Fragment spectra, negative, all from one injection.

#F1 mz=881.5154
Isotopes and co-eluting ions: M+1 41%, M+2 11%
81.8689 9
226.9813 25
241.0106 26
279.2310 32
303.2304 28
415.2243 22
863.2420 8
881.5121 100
phosphatidylinositol; PI 18:2_20:4; C47H79O13P; [M-H]-. Eluted at 7.4 min. CE 25.
Peak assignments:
  881.5121: C47H78O13P- precursor
  415.2243: C28H31O3-
  303.2304: C20H31O2-
  279.2310: C18H31O2-
  241.0106: C6H10O8P-

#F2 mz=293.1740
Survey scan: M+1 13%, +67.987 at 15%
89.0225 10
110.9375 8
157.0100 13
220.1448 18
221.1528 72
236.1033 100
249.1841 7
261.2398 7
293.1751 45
The ion is C17H25O4-. Eluted at 7.6 min. CE 25.
Peak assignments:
  293.1751: C17H25O4- precursor
  249.1841: C16H25O2- loss of CO2
  236.1033: C13H16O4-•
  221.1528: C14H21O2- loss of C3H4O2
  220.1448: C14H20O2-•

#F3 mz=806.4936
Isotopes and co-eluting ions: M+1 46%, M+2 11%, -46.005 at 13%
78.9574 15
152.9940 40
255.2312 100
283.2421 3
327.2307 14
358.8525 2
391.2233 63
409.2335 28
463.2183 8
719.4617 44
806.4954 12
Lipid: PS 16:0_22:6 (C44H74NO10P, [M-H]-). Eluted at 7.7 min. CE 25.
Peak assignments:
  806.4954: C44H73NO10P- precursor
  719.4617: C41H68O8P- loss of C3H5NO2
  409.2335: C19H38O7P-
  391.2233: C19H36O6P-
  327.2307: C22H31O2-
  255.2312: C16H31O2-
  152.9940: C3H6O5P-

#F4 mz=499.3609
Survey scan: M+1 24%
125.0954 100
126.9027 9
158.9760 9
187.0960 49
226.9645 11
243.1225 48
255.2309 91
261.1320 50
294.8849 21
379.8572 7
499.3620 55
The ion is C28H51O7-. Likely class: Glycerolipids. Eluted at 7.5 min. CE 25.
Peak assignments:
  499.3620: C28H51O7- precursor
  261.1320: C12H21O6-
  255.2309: C16H31O2-
  243.1225: C12H19O5-
  187.0960: C9H15O4-
  125.0954: C8H13O-

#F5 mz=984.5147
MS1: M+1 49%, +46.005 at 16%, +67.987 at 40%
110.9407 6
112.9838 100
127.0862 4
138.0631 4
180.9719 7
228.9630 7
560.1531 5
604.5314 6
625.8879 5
Not annotated. Eluted at 7.6 min. CE 25.

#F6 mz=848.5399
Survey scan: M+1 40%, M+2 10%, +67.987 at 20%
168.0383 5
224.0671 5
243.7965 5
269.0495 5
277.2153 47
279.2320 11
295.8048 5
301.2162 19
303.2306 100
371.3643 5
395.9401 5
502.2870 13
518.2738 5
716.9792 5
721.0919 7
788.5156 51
Head-group and chain ions give phosphatidylcholine: PC 18:3_20:4, C46H78NO8P, [M+HCOO]-. Eluted at 7.5 min. CE 25.
Peak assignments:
  788.5156: C45H75NO8P- loss of C2H4O2
  371.3643: C27H47-
  303.2306: C20H31O2-
  277.2153: C18H29O2-
  224.0671: C7H15NO5P-

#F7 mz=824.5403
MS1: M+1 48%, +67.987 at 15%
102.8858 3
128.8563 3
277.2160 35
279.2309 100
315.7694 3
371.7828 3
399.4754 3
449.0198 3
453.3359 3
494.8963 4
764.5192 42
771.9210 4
Level 3: PC 18:2_18:3 | C44H78NO8P | [M+HCOO]-. Eluted at 7.7 min. CE 25.
Peak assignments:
  764.5192: C43H75NO8P- loss of C2H4O2
  279.2309: C18H31O2-
  277.2160: C18H29O2-

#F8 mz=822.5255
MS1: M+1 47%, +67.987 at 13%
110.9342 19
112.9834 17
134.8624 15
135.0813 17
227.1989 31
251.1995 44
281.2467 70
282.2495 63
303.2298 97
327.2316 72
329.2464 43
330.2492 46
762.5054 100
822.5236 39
Level 3: PC 36:6 | C44H76NO8P | [M+HCOO]-. Eluted at 7.6 min. CE 25.
Peak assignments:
  822.5236: C45H77NO10P- precursor
  329.2464: C22H33O2-
  303.2298: C20H31O2-
  281.2467: C18H33O2-
  251.1995: C16H27O2-
  135.0813: C9H11O-

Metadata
Organism or sample type: Mus musculus
MS platform: Thermo Q Exactive Plus Orbitrap
Time: 16 weeks
Material: liver
Genotype: wild type
Treatment: high-fat diet
Method: negative mode, reversed phase C18
This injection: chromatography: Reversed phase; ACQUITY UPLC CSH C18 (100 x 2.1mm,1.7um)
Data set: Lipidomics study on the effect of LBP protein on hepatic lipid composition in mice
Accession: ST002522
